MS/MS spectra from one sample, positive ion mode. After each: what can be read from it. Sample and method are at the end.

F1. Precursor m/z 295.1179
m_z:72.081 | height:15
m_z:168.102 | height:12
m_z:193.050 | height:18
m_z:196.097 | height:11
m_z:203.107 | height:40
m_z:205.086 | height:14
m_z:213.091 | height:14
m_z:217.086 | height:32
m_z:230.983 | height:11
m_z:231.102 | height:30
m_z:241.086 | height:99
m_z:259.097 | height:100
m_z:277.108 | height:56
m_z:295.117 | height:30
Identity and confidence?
Ion C15H19O6+, likely [M+H]+ of C15H18O6; structure open. Estimated probability 0.96. Elutes at 222 s.
Assigned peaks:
193.050 = C10H9O4+
203.107 = C13H15O2+ (loss of C2H4O4)
205.086 = C12H13O3+ (loss of C3H6O3)
213.091 = C14H13O2+ (loss of CH6O4)
217.086 = C13H13O3+ (loss of C2H6O3)
231.102 = C14H15O3+ (loss of CH2O2 + H2O)
241.086 = C15H13O3+ (loss of 3 H2O)
259.097 = C15H15O4+ (loss of 2 H2O)
277.108 = C15H17O5+ (loss of H2O)
295.117 = C15H19O6+ precursor
Structure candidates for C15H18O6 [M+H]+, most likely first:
COc1cc(O)c2c(c1)C1CC(O)C(O)CC1(C)OC2=O (29%)
Scytalol A, COc1cc(O)c2c(c1)C(O)C1CC(C)(O)OCC1C2=O (3%)
none of these (68%)

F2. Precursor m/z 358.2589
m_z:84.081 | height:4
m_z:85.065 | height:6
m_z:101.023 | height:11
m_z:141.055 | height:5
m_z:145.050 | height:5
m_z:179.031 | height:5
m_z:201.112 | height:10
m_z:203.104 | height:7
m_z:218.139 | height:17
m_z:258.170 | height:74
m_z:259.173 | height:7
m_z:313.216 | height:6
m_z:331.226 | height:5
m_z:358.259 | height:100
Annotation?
Ion C19H36NO5+, likely [M+H]+ of C19H35NO5; structure open. Estimated probability 0.96. Elutes at 223 s.
Assigned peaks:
84.081 = C5H10N+
85.065 = C5H9O+
101.023 = C4H5O3+
141.055 = C7H9O3+
145.050 = C6H9O4+
201.112 = C10H17O4+
218.139 = C10H20NO4+
258.170 = C13H24NO4+
358.259 = C19H36NO5+ precursor
Structure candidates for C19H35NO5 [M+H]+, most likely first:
CCCCOC(=O)CCC(=O)OCCN1C(C)(C)CC(O)CC1(C)C (in silico) (20%)
CC(C)COC(=O)CCC(=O)OCCN1C(C)(C)CC(O)CC1(C)C (in silico) (3%)
none of these (77%)

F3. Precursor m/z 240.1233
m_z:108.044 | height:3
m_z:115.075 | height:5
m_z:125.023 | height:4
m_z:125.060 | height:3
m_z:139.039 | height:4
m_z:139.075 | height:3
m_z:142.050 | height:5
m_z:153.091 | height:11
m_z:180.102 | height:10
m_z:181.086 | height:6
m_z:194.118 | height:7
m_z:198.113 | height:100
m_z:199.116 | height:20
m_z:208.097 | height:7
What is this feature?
Ion C12H18NO4+, likely [M+H]+ of C12H17NO4; structure open. Estimated probability 0.95. Elutes at 223 s.
Assigned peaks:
115.075 = C6H11O2+
125.023 = C6H5O3+
142.050 = C6H8NO3+ (loss of C6H10O)
153.091 = C9H13O2+ (loss of C3H5NO2)
180.102 = C10H14NO2+ (loss of C2H4O2)
181.086 = C10H13O3+ (loss of C2H5NO)
194.118 = C11H16NO2+ (loss of CH2O2)
198.113 = C10H16NO3+ (loss of C2H2O)
208.097 = C11H14NO3+ (loss of CH4O)

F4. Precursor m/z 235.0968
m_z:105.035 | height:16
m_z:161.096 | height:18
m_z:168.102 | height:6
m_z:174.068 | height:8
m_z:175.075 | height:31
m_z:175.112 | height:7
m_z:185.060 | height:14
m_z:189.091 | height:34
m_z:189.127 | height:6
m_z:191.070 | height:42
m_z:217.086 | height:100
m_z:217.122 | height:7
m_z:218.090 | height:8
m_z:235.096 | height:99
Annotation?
Ion C13H15O4+, likely [M+H]+ of C13H14O4; structure open. Estimated probability 0.82. Elutes at 224 s.
Assigned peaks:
161.096 = C11H13O+ (loss of C2H2O3)
175.075 = C11H11O2+ (loss of C2H4O2)
185.060 = C12H9O2+ (loss of CH6O2)
189.091 = C12H13O2+ (loss of CH2O2)
191.070 = C11H11O3+ (loss of C2H4O)
217.086 = C13H13O3+ (loss of H2O)
235.096 = C13H15O4+ precursor

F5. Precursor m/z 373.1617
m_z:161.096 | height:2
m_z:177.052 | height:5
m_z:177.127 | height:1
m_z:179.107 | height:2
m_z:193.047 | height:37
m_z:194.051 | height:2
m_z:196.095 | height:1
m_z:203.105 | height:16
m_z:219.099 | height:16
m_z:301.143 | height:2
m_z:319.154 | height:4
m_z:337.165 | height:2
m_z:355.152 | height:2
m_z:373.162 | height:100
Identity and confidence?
Ion C19H26NaO6+, likely [M+Na]+ of C19H26O6; structure open. Estimated probability 0.95. Elutes at 225 s.
Assigned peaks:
161.096 = C11H13O+
177.052 = C8H10NaO3+
177.127 = C12H17O+
179.107 = C11H15O2+
193.047 = C8H10NaO4+
203.105 = C11H16NaO2+
219.099 = C11H16NaO3+
301.143 = C18H21O4+ (loss of CH5NaO2)
319.154 = C18H23O5+ (loss of CH3NaO)
337.165 = C18H25O6+ (loss of CHNa)
355.152 = C19H24NaO5+ (loss of H2O)
373.162 = C19H26NaO6+ precursor

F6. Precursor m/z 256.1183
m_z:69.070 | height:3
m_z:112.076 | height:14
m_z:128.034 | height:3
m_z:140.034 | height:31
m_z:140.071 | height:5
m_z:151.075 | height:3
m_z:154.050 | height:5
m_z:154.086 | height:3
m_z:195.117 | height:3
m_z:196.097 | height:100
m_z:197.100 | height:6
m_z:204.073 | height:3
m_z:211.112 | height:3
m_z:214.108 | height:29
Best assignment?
Ion C12H18NO5+, likely [M+H]+ of C12H17NO5; structure open. Estimated probability 0.96. Elutes at 227 s.
Assigned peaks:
112.076 = C6H10NO+
140.034 = C6H6NO3+
140.071 = C7H10NO2+
154.050 = C7H8NO3+
196.097 = C10H14NO3+ (loss of C2H4O2)
214.108 = C10H16NO4+ (loss of C2H2O)

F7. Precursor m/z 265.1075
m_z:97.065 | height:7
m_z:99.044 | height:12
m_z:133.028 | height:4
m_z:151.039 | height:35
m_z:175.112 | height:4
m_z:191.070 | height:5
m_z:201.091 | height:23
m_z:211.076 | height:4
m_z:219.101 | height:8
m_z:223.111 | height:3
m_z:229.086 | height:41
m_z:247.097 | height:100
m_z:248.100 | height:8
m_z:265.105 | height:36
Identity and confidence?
Composition C14H17O5+; not identified further. Estimated probability 1.00. Elutes at 229 s.
Assigned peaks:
97.065 = C6H9O+
99.044 = C5H7O2+
151.039 = C8H7O3+
175.112 = C12H15O+ (loss of C2H2O4)
191.070 = C11H11O3+ (loss of C3H6O2)
201.091 = C13H13O2+ (loss of CH2O2 + H2O)
211.076 = C14H11O2+ (loss of 3 H2O)
219.101 = C13H15O3+ (loss of CH2O2)
229.086 = C14H13O3+ (loss of 2 H2O)
247.097 = C14H15O4+ (loss of H2O)
265.105 = C14H17O5+ precursor

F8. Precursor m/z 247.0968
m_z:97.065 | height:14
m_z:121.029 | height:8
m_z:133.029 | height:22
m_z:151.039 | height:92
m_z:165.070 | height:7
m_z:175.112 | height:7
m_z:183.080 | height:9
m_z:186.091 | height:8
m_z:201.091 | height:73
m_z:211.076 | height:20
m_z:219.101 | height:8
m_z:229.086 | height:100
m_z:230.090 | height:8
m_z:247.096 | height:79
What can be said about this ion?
Composition C14H15O4+; not identified further. Estimated probability 1.00. Elutes at 229 s.
Assigned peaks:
97.065 = C6H9O+
121.029 = C7H5O2+
133.029 = C8H5O2+
151.039 = C8H7O3+ (loss of C6H8O)
165.070 = C13H9+ (loss of CH6O4)
175.112 = C12H15O+ (loss of C2O3)
183.080 = C13H11O+ (loss of CH2O2 + H2O)
201.091 = C13H13O2+ (loss of CH2O2)
211.076 = C14H11O2+ (loss of 2 H2O)
219.101 = C13H15O3+ (loss of CO)
229.086 = C14H13O3+ (loss of H2O)
247.096 = C14H15O4+ precursor

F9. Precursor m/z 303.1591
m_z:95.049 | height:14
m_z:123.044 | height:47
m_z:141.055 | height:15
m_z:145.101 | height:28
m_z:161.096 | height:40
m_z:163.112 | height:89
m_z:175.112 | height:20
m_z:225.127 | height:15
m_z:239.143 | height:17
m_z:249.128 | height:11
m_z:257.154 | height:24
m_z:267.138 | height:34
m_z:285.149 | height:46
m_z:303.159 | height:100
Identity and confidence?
Composition C18H23O4+; not identified further. Estimated probability 1.00. Elutes at 230 s.
Assigned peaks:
95.049 = C6H7O+
123.044 = C7H7O2+
141.055 = C7H9O3+
145.101 = C11H13+
161.096 = C11H13O+
163.112 = C11H15O+
175.112 = C12H15O+
225.127 = C16H17O+ (loss of C2H6O3)
239.143 = C17H19O+ (loss of CH2O2 + H2O)
249.128 = C18H17O+ (loss of 3 H2O)
257.154 = C17H21O2+ (loss of CH2O2)
267.138 = C18H19O2+ (loss of 2 H2O)
285.149 = C18H21O3+ (loss of H2O)
303.159 = C18H23O4+ precursor

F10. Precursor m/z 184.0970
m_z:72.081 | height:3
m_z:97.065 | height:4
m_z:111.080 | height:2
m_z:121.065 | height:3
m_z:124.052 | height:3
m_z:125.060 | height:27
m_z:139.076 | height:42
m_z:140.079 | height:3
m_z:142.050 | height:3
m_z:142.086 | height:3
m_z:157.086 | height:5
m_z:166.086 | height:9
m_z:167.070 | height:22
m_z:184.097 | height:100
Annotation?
Ion C9H14NO3+, likely [M+H]+ of C9H13NO3; structure open. Estimated probability 0.93. Elutes at 230 s.
Assigned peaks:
72.081 = C4H10N+
97.065 = C6H9O+ (loss of C3H5NO2)
111.080 = C7H11O+ (loss of C2H3NO2)
121.065 = C8H9O+ (loss of CH5NO2)
125.060 = C7H9O2+ (loss of C2H5NO)
139.076 = C8H11O2+ (loss of CH3NO)
142.050 = C6H8NO3+ (loss of C3H6)
142.086 = C7H12NO2+ (loss of C2H2O)
157.086 = C8H13O3+ (loss of HCN)
166.086 = C9H12NO2+ (loss of H2O)
167.070 = C9H11O3+ (loss of NH3)
184.097 = C9H14NO3+ precursor
Structure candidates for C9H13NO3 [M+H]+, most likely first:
3-Aipta, CC(=O)C1=C(O)C(C(C)C)NC1=O (15%)
none of these (85%)

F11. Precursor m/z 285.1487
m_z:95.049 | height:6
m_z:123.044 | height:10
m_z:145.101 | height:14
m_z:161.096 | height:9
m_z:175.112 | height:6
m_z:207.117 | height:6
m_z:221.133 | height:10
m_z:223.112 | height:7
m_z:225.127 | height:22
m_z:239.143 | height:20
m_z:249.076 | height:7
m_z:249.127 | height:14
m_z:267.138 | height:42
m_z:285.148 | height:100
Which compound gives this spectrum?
Composition C18H21O3+; not identified further. Estimated probability 1.00. Co-elutes with F9, which gives this ion as a fragment: possibly formed in the source. Elutes at 231 s.
Assigned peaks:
95.049 = C6H7O+
123.044 = C7H7O2+
145.101 = C11H13+
161.096 = C11H13O+
175.112 = C12H15O+
207.117 = C16H15+ (loss of C2H6O3)
221.133 = C17H17+ (loss of CH2O2 + H2O)
223.112 = C16H15O+ (loss of C2H6O2)
225.127 = C16H17O+ (loss of C2H4O2)
239.143 = C17H19O+ (loss of CH2O2)
249.127 = C18H17O+ (loss of 2 H2O)
267.138 = C18H19O2+ (loss of H2O)
285.148 = C18H21O3+ precursor

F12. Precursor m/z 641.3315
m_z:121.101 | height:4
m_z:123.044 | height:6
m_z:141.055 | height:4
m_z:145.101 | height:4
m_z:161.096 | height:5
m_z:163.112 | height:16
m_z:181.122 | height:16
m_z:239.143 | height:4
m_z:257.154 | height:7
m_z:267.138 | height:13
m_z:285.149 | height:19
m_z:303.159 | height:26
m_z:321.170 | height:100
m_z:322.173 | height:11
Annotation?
Composition C36H49O10+; not identified further. Estimated probability 0.93. Elutes at 231 s.
Assigned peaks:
123.044 = C7H7O2+
145.101 = C11H13+
161.096 = C11H13O+
163.112 = C11H15O+
181.122 = C11H17O2+
239.143 = C17H19O+
257.154 = C17H21O2+
267.138 = C18H19O2+
285.149 = C18H21O3+
303.159 = C18H23O4+
321.170 = C18H25O5+

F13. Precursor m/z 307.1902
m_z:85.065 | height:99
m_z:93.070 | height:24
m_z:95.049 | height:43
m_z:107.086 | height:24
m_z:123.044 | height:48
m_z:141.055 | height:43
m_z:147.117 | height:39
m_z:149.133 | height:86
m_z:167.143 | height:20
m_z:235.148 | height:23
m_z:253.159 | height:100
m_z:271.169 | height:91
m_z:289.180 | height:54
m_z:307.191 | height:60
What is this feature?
Composition C18H27O4+; not identified further. Estimated probability 1.00. Elutes at 231 s.
Assigned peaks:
85.065 = C5H9O+
93.070 = C7H9+
95.049 = C6H7O+
107.086 = C8H11+
123.044 = C7H7O2+
141.055 = C7H9O3+
147.117 = C11H15+
149.133 = C11H17+
167.143 = C11H19O+
235.148 = C18H19+ (loss of H8O4)
253.159 = C18H21O+ (loss of 3 H2O)
271.169 = C18H23O2+ (loss of 2 H2O)
289.180 = C18H25O3+ (loss of H2O)
307.191 = C18H27O4+ precursor

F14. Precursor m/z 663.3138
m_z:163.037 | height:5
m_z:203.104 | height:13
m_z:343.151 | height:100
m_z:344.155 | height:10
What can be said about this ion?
Composition C36H48NaO10+; not identified further. Estimated probability 0.92. Elutes at 231 s.
Assigned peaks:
163.037 = C7H8NaO3+
203.104 = C11H16NaO2+
343.151 = C18H24NaO5+

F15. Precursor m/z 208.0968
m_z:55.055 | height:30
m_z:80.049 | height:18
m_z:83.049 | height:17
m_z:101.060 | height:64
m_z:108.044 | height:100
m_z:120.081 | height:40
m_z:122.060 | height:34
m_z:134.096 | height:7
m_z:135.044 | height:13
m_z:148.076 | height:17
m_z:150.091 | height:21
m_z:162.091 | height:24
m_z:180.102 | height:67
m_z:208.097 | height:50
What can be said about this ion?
Composition C11H14NO3+; not identified further. Estimated probability 0.99. Elutes at 231 s.
Assigned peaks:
55.055 = C4H7+
80.049 = C5H6N+
83.049 = C5H7O+
101.060 = C5H9O2+
108.044 = C6H6NO+
120.081 = C8H10N+ (loss of C3H4O3)
122.060 = C7H8NO+ (loss of C4H6O2)
134.096 = C9H12N+ (loss of C2H2O3)
135.044 = C8H7O2+ (loss of C3H7NO)
148.076 = C9H10NO+ (loss of C2H4O2)
150.091 = C9H12NO+ (loss of C2H2O2)
162.091 = C10H12NO+ (loss of CH2O2)
180.102 = C10H14NO2+ (loss of CO)
208.097 = C11H14NO3+ precursor
Structure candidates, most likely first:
5-[2-formyl-5-(hydroxymethyl)pyrrol-1-yl]pentanoic acid, O=Cc1ccc(CO)n1CCCCC(=O)O as [M+H-H2O]+ (in silico) (6%)
CC(C)C1C(=O)OCc2ccc(C=O)n21 as [M+H]+ (6%)
CC(CC(=O)O)Cn1c(C=O)ccc1CO as [M+H-H2O]+ (in silico) (3%)
none of these (85%)

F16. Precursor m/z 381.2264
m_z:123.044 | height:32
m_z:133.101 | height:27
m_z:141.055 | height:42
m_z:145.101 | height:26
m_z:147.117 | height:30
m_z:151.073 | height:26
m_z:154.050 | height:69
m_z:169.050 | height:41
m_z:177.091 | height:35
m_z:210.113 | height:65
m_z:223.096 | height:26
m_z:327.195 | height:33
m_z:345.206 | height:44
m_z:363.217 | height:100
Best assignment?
Ion C21H33O6+, likely [M+H]+ of C21H32O6; structure open. Estimated probability 0.94. Elutes at 232 s.
Assigned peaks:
123.044 = C7H7O2+
133.101 = C10H13+
141.055 = C7H9O3+
145.101 = C11H13+
147.117 = C11H15+
169.050 = C8H9O4+
177.091 = C11H13O2+
223.096 = C12H15O4+
327.195 = C21H27O3+ (loss of 3 H2O)
345.206 = C21H29O4+ (loss of 2 H2O)
363.217 = C21H31O5+ (loss of H2O)

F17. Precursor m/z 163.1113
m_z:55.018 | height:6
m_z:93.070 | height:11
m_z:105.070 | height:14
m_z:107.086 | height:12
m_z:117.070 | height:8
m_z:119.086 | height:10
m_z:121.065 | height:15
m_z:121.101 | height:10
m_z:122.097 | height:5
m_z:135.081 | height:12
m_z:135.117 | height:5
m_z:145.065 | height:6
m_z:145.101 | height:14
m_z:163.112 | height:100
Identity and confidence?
The ion is best explained as C11H15O+. Possibly an in-source product of F12. Elutes at 232 s.
Assigned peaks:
55.018 = C3H3O+
93.070 = C7H9+ (loss of C4H6O)
105.070 = C8H9+ (loss of C3H6O)
107.086 = C8H11+ (loss of C3H4O)
117.070 = C9H9+ (loss of C2H6O)
119.086 = C9H11+ (loss of C2H4O)
121.065 = C8H9O+ (loss of C3H6)
121.101 = C9H13+ (loss of C2H2O)
135.081 = C9H11O+ (loss of C2H4)
135.117 = C10H15+ (loss of CO)
145.101 = C11H13+ (loss of H2O)
163.112 = C11H15O+ precursor

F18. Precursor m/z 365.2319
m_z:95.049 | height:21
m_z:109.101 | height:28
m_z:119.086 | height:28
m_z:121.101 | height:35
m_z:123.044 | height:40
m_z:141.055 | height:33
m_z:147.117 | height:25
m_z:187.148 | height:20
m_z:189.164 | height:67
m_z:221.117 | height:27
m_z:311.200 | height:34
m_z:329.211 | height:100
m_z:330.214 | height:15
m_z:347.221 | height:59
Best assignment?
Composition C21H33O5+; not identified further. Estimated probability 1.00. Elutes at 234 s.
Assigned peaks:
95.049 = C6H7O+
109.101 = C8H13+
119.086 = C9H11+
121.101 = C9H13+
123.044 = C7H7O2+
141.055 = C7H9O3+
147.117 = C11H15+
187.148 = C14H19+
189.164 = C14H21+
221.117 = C13H17O3+
311.200 = C21H27O2+ (loss of 3 H2O)
329.211 = C21H29O3+ (loss of 2 H2O)
347.221 = C21H31O4+ (loss of H2O)

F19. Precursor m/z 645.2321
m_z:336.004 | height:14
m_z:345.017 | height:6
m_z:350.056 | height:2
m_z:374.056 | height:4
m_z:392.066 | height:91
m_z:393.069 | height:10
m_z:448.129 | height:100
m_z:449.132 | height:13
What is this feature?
No confident match or formula. Elutes at 236 s.

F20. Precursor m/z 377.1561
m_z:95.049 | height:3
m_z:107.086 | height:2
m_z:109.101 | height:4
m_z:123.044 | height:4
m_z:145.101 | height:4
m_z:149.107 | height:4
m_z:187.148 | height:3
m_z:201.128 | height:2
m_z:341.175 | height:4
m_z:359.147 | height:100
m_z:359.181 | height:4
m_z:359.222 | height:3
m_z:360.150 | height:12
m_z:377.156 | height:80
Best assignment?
Ion C18H26NaO7+, likely [M+Na]+ of C18H26O7; structure open. Estimated probability 0.97. Elutes at 239 s.
Assigned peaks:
123.044 = C7H7O2+
145.101 = C11H13+
359.147 = C18H24NaO6+ (loss of H2O)
377.156 = C18H26NaO7+ precursor

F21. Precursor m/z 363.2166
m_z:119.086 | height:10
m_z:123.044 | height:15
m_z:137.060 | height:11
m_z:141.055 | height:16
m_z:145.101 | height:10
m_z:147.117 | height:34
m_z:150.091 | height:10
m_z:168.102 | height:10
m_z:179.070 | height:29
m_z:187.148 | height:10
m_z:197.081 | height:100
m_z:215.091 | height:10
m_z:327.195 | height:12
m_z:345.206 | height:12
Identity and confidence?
Composition C21H31O5+; not identified further. Estimated probability 1.00. Elutes at 240 s.
Assigned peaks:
119.086 = C9H11+
123.044 = C7H7O2+
137.060 = C8H9O2+
141.055 = C7H9O3+
145.101 = C11H13+
147.117 = C11H15+
179.070 = C10H11O3+
187.148 = C14H19+
197.081 = C10H13O4+
215.091 = C10H15O5+
327.195 = C21H27O3+ (loss of 2 H2O)
345.206 = C21H29O4+ (loss of H2O)

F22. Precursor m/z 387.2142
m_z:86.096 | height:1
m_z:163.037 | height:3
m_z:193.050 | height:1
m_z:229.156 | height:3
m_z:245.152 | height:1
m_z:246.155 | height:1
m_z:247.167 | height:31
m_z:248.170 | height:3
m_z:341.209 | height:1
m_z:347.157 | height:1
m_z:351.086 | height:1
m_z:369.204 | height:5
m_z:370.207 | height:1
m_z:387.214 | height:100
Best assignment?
Ion C21H32NaO5+, likely [M+Na]+ of C21H32O5; structure open. Estimated probability 0.95. Elutes at 241 s.
Assigned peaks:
163.037 = C7H8NaO3+
229.156 = C14H22NaO+
247.167 = C14H24NaO2+
369.204 = C21H30NaO4+ (loss of H2O)
387.214 = C21H32NaO5+ precursor
Structure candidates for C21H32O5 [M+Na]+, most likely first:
Talarolutin B, CC1CC(=O)C2=C(O1)OC1(C)CCC3C(C)(C)C(O)CC(O)C3(C)C1C2 (21%)
Tricycloalternarene 6a, CC(CCC(O)C(C)(C)O)C1=CCC2(C)OC3=C(CC12)C(=O)CCC3O (11%)
Tricycloalternarene E, CC(CO)CCCC(C)C1=CCC2(C)OC3=C(CC12O)C(=O)C(O)CC3 (11%)
Tricycloalternarene 6b, CC(CCC(O)C(C)(C)O)C1=CCC2(C)OC3=C(CC12)C(=O)C(O)CC3 (8%)
none of these (49%)

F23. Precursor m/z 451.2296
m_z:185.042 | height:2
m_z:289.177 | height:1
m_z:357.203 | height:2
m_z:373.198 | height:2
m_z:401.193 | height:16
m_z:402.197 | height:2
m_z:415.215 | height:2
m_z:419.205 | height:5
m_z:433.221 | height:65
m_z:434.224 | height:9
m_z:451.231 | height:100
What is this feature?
Ion C22H36NaO8+, likely [M+Na]+ of C22H36O8; structure open. Estimated probability 0.98. Elutes at 241 s.
Assigned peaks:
419.205 = C21H32NaO7+ (loss of CH4O)
433.221 = C22H34NaO7+ (loss of H2O)
451.231 = C22H36NaO8+ precursor

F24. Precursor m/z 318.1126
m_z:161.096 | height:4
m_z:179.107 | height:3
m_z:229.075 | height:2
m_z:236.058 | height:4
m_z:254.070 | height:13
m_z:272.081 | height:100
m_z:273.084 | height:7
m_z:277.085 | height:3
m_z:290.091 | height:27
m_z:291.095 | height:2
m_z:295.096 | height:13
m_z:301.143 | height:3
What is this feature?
No annotation. Elutes at 244 s.

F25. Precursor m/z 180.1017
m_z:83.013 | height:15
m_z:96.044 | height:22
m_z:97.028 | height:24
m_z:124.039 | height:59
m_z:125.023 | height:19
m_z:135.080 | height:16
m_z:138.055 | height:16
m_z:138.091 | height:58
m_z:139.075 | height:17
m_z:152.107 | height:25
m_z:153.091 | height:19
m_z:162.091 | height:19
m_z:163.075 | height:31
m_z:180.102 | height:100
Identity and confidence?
Tentative composition C10H14NO2+. Estimated probability 0.87. Elutes at 244 s.
Assigned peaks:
83.013 = C4H3O2+ (loss of C6H11N)
96.044 = C5H6NO+ (loss of C5H8O)
97.028 = C5H5O2+ (loss of C5H9N)
124.039 = C6H6NO2+ (loss of C4H8)
135.080 = C9H11O+ (loss of CH3NO)
138.055 = C7H8NO2+ (loss of C3H6)
138.091 = C8H12NO+ (loss of C2H2O)
139.075 = C8H11O2+ (loss of C2H3N)
152.107 = C9H14NO+ (loss of CO)
153.091 = C9H13O2+ (loss of HCN)
162.091 = C10H12NO+ (loss of H2O)
163.075 = C10H11O2+ (loss of NH3)
180.102 = C10H14NO2+ precursor

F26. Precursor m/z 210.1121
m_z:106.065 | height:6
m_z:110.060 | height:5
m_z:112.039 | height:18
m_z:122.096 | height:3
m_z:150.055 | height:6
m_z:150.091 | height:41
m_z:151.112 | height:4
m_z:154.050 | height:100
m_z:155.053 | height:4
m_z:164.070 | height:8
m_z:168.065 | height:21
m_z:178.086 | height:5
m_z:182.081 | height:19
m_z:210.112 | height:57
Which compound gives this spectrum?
Composition C11H16NO3+; not identified further. Estimated probability 0.99. Elutes at 245 s.
Assigned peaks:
106.065 = C7H8N+
110.060 = C6H8NO+
112.039 = C5H6NO2+ (loss of C6H10O)
150.055 = C8H8NO2+ (loss of C3H8O)
150.091 = C9H12NO+ (loss of C2H4O2)
154.050 = C7H8NO3+ (loss of C4H8)
164.070 = C9H10NO2+ (loss of C2H6O)
168.065 = C8H10NO3+ (loss of C3H6)
178.086 = C10H12NO2+ (loss of CH4O)
182.081 = C9H12NO3+ (loss of C2H4)
210.112 = C11H16NO3+ precursor

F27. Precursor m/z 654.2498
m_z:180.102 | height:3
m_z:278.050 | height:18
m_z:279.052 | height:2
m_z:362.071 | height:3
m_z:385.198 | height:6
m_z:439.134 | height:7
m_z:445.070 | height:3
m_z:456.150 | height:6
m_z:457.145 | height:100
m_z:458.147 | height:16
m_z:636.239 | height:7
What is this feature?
Not annotated. Elutes at 245 s.

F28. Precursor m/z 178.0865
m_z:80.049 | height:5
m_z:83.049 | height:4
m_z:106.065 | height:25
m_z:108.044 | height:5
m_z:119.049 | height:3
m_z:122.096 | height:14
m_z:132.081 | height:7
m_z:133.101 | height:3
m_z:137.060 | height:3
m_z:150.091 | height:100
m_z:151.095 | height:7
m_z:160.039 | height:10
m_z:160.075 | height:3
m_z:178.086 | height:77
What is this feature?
Composition C10H12NO2+; not identified further. Estimated probability 1.00. Elutes at 246 s.
Assigned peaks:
80.049 = C5H6N+ (loss of C5H6O2)
106.065 = C7H8N+ (loss of C3H4O2)
108.044 = C6H6NO+ (loss of C4H6O)
122.096 = C8H12N+ (loss of C2O2)
132.081 = C9H10N+ (loss of CH2O2)
150.091 = C9H12NO+ (loss of CO)
178.086 = C10H12NO2+ precursor

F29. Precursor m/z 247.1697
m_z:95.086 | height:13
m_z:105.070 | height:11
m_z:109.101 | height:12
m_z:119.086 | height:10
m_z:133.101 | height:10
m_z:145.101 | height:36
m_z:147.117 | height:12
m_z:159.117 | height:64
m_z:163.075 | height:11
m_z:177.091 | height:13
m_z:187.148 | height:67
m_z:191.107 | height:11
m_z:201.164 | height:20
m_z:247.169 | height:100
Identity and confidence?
Composition C16H23O2+; not identified further. Estimated probability 1.00. Elutes at 246 s.
Assigned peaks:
95.086 = C7H11+
105.070 = C8H9+
109.101 = C8H13+
119.086 = C9H11+
133.101 = C10H13+
145.101 = C11H13+
147.117 = C11H15+
159.117 = C12H15+ (loss of C4H8O2)
163.075 = C10H11O2+ (loss of C6H12)
177.091 = C11H13O2+ (loss of C5H10)
187.148 = C14H19+ (loss of C2H4O2)
191.107 = C12H15O2+ (loss of C4H8)
201.164 = C15H21+ (loss of CH2O2)
247.169 = C16H23O2+ precursor

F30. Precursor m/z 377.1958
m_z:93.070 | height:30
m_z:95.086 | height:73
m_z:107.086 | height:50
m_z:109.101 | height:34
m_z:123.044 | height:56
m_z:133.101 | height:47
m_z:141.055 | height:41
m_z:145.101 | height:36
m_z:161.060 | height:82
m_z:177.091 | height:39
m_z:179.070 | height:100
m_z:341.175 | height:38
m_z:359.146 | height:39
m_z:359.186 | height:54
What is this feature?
Composition C21H29O6+; not identified further. Estimated probability 1.00. Elutes at 246 s.
Assigned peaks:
93.070 = C7H9+
95.086 = C7H11+
107.086 = C8H11+
109.101 = C8H13+
123.044 = C7H7O2+
133.101 = C10H13+
141.055 = C7H9O3+
145.101 = C11H13+
161.060 = C10H9O2+
177.091 = C11H13O2+
179.070 = C10H11O3+
341.175 = C21H25O4+ (loss of 2 H2O)
359.186 = C21H27O5+ (loss of H2O)

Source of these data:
Sample origin: Alternaria
Instrument: Q Exactive
Sample: extract: ethyl acetate; method: C18 reverse phase, positive ESI, Q Exactive; material: fungal culture extract; time: 3 weeks
Study: Chemical and Genetic Fungal Diversity
Accession: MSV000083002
